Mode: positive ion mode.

{"id": "F1", "precursorMz": 319.0814, "precursorCharge": "1+", "peaks": [[125.0593,6,"C7H9O2+"],[151.0386,100,"C8H7O3+"],[153.0179,60,"C7H5O4+"]]}
Assignment: C16H15O7+; most likely C16H14O7 as [M+H]+. No structure assigned. (p = 1.00). RT = 574 s.
Ranked candidates for C16H14O7 [M+H]+: Octoketide 4b, Cc1cc(O)cc2c1C(=O)CC(O)(Cc1cc(=O)cc(O)o1)O2 (30%); other (70%)

{"id": "F2", "precursorMz": 409.1648, "precursorCharge": "1+", "peaks": [[183.0293,4],[255.0662,7],[267.0648,72,"C16H11O4+"],[269.3069,5],[271.1328,26,"C17H19O3+"],[303.7385,4],[363.1608,8],[373.1440,9],[379.9669,5],[391.1540,100,"C24H23O5+ loss of H2O"],[409.1647,62,"C24H25O6+ (precursor)"]]}
Assignment: The ion is C24H25O6+. (p = 0.99). RT = 575 s

{"id": "F3", "precursorMz": 179.0703, "precursorCharge": "1+", "peaks": [[91.0537,59,"C7H7+ loss of C3H4O3"],[105.0696,7,"C8H9+ loss of C2H2O3"],[108.0560,9],[119.0485,100,"C8H7O+ loss of C2H4O2"],[147.0435,94,"C9H7O2+ loss of CH4O"],[151.0741,6,"C9H11O2+ loss of CO"],[173.8741,5]]}
Assignment: The ion is C10H11O3+. (p = 1.00). RT = 569 s

{"id": "F4", "precursorMz": 161.0597, "precursorCharge": "1+", "peaks": [[90.0457,16,"C7H6+•"],[95.0487,35,"C6H7O+ loss of C4H2O"],[103.0538,63,"C8H7+ loss of C2H2O2"],[105.0444,11],[105.0694,100,"C8H9+ loss of C2O2"],[107.0487,7,"C7H7O+ loss of C3H2O"],[114.8948,6],[115.0538,68,"C9H7+ loss of CH2O2"],[118.0409,70,"C8H6O+•"],[119.0847,9],[131.0486,23,"C9H7O+ loss of CH2O"],[133.0644,30,"C9H9O+ loss of CO"],[139.8208,6],[146.0358,29,"C9H6O2+•"],[161.0596,17,"C10H9O2+ (precursor)"]]}
Assignment: The ion is C10H9O2+. (p = 1.00). RT = 570 s

{"id": "F5", "precursorMz": 526.3591, "precursorCharge": "1+", "peaks": [[85.0280,4,"C4H5O2+"],[104.0702,4,"C4H10NO2+"],[310.2740,4],[328.2847,39],[346.2952,98,"C19H40NO4+"],[364.3057,100,"C19H42NO5+"],[508.3474,5,"C25H50NO9+ loss of H2O"],[526.3589,13,"C25H52NO10+ (precursor)"]]}
Assignment: C25H52NO10+; most likely C25H51NO10 as [M+H]+. No structure assigned. Class: Fatty Acyls. (p = 0.93). RT = 573 s

{"id": "F6", "precursorMz": 187.0754, "precursorCharge": "1+", "peaks": [[91.0538,15,"C7H7+ loss of C5H4O2"],[115.0538,9,"C9H7+ loss of C3H4O2"],[116.0618,25,"C9H8+•"],[128.0617,42,"C10H8+•"],[129.0696,33,"C10H9+ loss of C2H2O2"],[131.0493,7,"C9H7O+ loss of C3H4O"],[131.0853,12,"C10H11+ loss of C2O2"],[144.0568,76,"C10H8O+•"],[145.0645,12,"C10H9O+ loss of C2H2O"],[155.0479,4,"C11H7O+ loss of CH4O"],[155.0603,9],[156.0569,18,"C11H8O+•"],[159.0804,100,"C11H11O+ loss of CO"],[172.0519,18,"C11H8O2+•"],[187.0754,28,"C12H11O2+ (precursor)"]]}
Assignment: The ion is C12H11O2+. (p = 1.00). RT = 570 s

{"id": "F7", "precursorMz": 207.0652, "precursorCharge": "1+", "peaks": [[91.0538,100,"C7H7+"],[118.0410,13,"C8H6O+•"],[119.0487,61,"C8H7O+ loss of C3H4O3"],[129.0692,6,"C10H9+ loss of CH2O4"],[132.0199,10],[135.0442,9,"C8H7O2+ loss of C3H4O2"],[136.0515,6],[145.0283,6,"C9H5O2+ loss of C2H6O2"],[146.0358,19,"C9H6O2+•"],[147.0437,50,"C9H7O2+ loss of C2H4O2"],[149.0229,23,"C8H5O3+ loss of C3H6O"],[157.0389,9],[163.0383,6,"C9H7O3+ loss of C2H4O"],[164.0462,16,"C9H8O3+•"],[174.0306,17,"C10H6O3+•"],[175.0389,12,"C10H7O3+ loss of CH4O"],[179.0697,11,"C10H11O3+ loss of CO"],[192.0414,21,"C10H8O4+•"]]}
Assignment: The ion is C11H11O4+. Class: Cinnamic acids and derivatives. (p = 1.00). RT = 573 s

{"id": "F8", "precursorMz": 285.0759, "precursorCharge": "1+", "peaks": [[121.1022,3],[225.0916,5],[231.2416,3],[242.0568,19,"C14H10O4+•"],[249.0194,3],[263.2215,4],[267.0648,34,"C16H11O4+ loss of H2O"],[270.0517,22,"C15H10O5+•"],[285.0753,100,"C16H13O5+ (precursor)"]]}
Assignment: The ion is C16H13O5+. (p = 1.00). RT = 574 s

{"id": "F9", "precursorMz": 291.1017, "precursorCharge": "1+", "peaks": [[202.0770,19,"C16H10+•"],[203.0851,61,"C16H11+ loss of C3H4O3"],[219.0798,15,"C16H11O+ loss of C3H4O2"],[220.0885,20,"C16H12O+•"],[230.0724,9],[231.0800,100,"C17H11O+ loss of C2H4O2"],[232.0880,13,"C17H12O+•"],[237.8249,5],[247.0751,14,"C17H11O2+ loss of C2H4O"],[248.0827,85,"C17H12O2+•"],[258.0677,11,"C18H10O2+•"],[259.0751,63,"C18H11O2+ loss of CH4O"],[260.0828,67,"C18H12O2+•"],[262.1008,7],[263.1068,23,"C18H15O2+ loss of CO"],[275.0701,13,"C18H11O3+ loss of CH4"],[276.0781,64,"C18H12O3+•"],[291.1016,50,"C19H15O3+ (precursor)"]]}
Assignment: The ion is C19H15O3+. (p = 1.00). RT = 568 s

{"id": "F10", "precursorMz": 541.1492, "precursorCharge": "1+", "peaks": [[109.0645,5,"C7H9O+"],[121.0277,5],[161.0726,5,"C8H14ClO+"],[255.0648,6],[267.0653,9],[268.0732,28],[269.0806,18],[285.0756,87],[295.0965,75],[359.3126,4],[373.0699,17],[374.0785,38],[375.0848,11],[389.1041,5],[405.0944,10,"C18H18ClN4O5+"],[415.1180,11],[509.1222,19,"C22H23ClFN4O7+ loss of CH4O"],[541.1492,100,"C23H27ClFN4O8+ (precursor)"]]}
Assignment: Best formula C23H26ClFN4O8 as [M+H]+; not identified further. RT = 573 s

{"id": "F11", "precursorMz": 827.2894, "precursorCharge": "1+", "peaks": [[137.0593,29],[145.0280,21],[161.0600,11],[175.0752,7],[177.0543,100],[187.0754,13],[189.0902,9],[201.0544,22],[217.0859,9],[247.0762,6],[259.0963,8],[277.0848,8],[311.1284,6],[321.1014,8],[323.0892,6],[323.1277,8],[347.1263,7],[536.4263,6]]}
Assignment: No annotation. RT = 571 s

{"id": "F12", "precursorMz": 523.1448, "precursorCharge": "1+", "peaks": [[127.0386,4,"C6H7O3+"],[139.0386,100,"C7H7O3+"],[149.0593,67,"C9H9O2+"],[257.0806,19,"C15H13O4+"],[269.0807,9,"C16H13O4+"],[275.0914,13,"C15H15O5+"],[289.0523,5],[461.1785,4]]}
Assignment: C24H27O13+; most likely C24H26O13 as [M+H]+. No structure assigned. (p = 0.95). RT = 574 s.
Ranked candidates for C24H26O13 [M+H]+: O=C(O)CC(=O)OCC1OC(Oc2cc(O)c3c(c2)OC(c2ccc(O)cc2)C(O)C3)C(O)C(O)C1O (in silico) (13%); O=C(O)CC(=O)OCC1OC(OC2Cc3c(O)cc(O)cc3OC2c2ccc(O)cc2)C(O)C(O)C1O (in silico) (4%); other (83%)

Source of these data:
Species: Sorghum bicolor
MS platform: Orbitrap Fusion
Preparation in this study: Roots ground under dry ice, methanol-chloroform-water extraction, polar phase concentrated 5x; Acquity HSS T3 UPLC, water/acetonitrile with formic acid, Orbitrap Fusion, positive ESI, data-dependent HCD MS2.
Run details: strain: accession PI56; material: root; method: HSS T3 reversed-phase LC, positive ESI, Orbitrap Fusion
Data set: Sorghum Root Metabolomics
Repository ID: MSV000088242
